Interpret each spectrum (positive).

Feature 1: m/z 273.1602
271.060:18 257.136:7 256.133:35[C16H18NO2+ (NH3 lost)] 214.087:20[C13H12NO2+ (C3H9N lost)] 213.079:15[C13H11NO2+•] 210.129:14[C15H16N+ (CH5NO2 lost)] 200.143:47[C14H18N+ (C2H3NO2 lost)] 200.072:9 198.128:10[C14H16N+ (C2H5NO2 lost)] 197.116:9 196.112:66[C14H14N+ (C2H7NO2 lost)] 196.078:10 183.103:7 182.096:11[C13H12N+ (C3H9NO2 lost)] 181.089:20[C13H11N+•] 170.095:8 169.086:17 168.081:100[C12H10N+] 158.097:12[C11H12N+] 157.088:11 156.081:28[C11H10N+] 155.071:6 154.066:19[C11H8N+] 146.062:9 145.085:7 144.081:79[C10H10N+] 143.073:7 130.065:21[C9H8N+]
Assignment: C16H21N2O2+; most likely C16H20N2O2 as [M+H]+. No structure assigned. RT = 3.9 min.
Chance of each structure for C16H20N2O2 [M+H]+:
- CC(C)CC1NC(C(=O)O)Cc2c1[nH]c1ccccc21: 0.25
- CCCCC1NC(C(=O)O)Cc2c1[nH]c1ccccc21: 0.06
- CC(C)=CCc1[nH]c2ccccc2c1CC(N)C(=O)O: 0.04
- something else: 0.65

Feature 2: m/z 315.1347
295.175:5 295.109:5 284.112:10 283.109:66[C16H15N2O3+ (CH4O lost)] 277.098:4 265.098:10[C16H13N2O2+ (CH6O2 lost)] 247.089:15 241.060:5[C13H9N2O3+ (C4H10O lost)] 239.081:17[C14H11N2O2+ (C3H8O2 lost)] 237.102:6 236.093:6 235.089:14 231.094:7 222.080:7 219.093:6 213.066:18[C12H9N2O2+] 212.090:5 211.086:34 193.077:4[C13H9N2+] 186.075:4 185.071:34[C11H9N2O+] 167.061:15[C11H7N2+] 167.038:6 121.086:5 120.081:100[C8H10N+] 103.055:9[C8H7+]
Assignment: C17H19N2O4+; most likely C17H18N2O4 as [M+H]+. No structure assigned. Class: Harmala alkaloids. RT = 3.7 min.
Chance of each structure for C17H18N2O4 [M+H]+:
- COC(CC(=O)c1nccc2c1[nH]c1ccccc12)C(O)CO (in silico): 0.13
- something else: 0.87

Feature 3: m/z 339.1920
339.192:100[C17H27N2O5+ precursor] 243.172:5[C12H23N2O3+ (C5H4O2 lost)] 225.124:9[C11H17N2O3+] 222.132:10 221.129:63[C12H17N2O2+] 208.117:11 207.113:96[C11H15N2O2+] 193.134:6[C11H17N2O+] 179.118:5[C10H15N2O+] 176.127:5 175.123:41[C11H15N2+] 162.111:7 161.108:68[C10H13N2+] 107.061:7[C6H7N2+]
Assignment: Best ion formula, uncertain: C17H27N2O5+. RT = 3.8 min

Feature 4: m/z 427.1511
427.151:15[C22H23N2O7+ precursor] 266.101:13 265.098:77[C16H13N2O2+] 248.091:19 247.087:100[C16H11N2O+]
Assignment: The ion is C22H23N2O7+. RT = 3.7 min

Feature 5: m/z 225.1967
225.196:9[C13H25N2O+ precursor] 210.125:5 180.159:5 179.155:100[C11H19N2+ (C2H6O lost)] 164.127:5 123.092:53[C7H11N2+] 122.085:8 121.074:8 109.077:63[C6H9N2+] 96.081:12[C6H10N+] 95.076:8 94.065:8[C6H8N+]
Assignment: C13H25N2O+; most likely C13H24N2O as [M+H]+. No structure assigned. RT = 3.8 min

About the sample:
Source given for the study: food metagenome
Mass spectrometer: maXis
Preparation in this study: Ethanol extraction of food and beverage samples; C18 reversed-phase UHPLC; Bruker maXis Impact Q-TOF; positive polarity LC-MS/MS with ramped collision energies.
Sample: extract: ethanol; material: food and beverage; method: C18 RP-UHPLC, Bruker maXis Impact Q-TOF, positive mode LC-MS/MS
Study: Global Foodomics dataset 3500
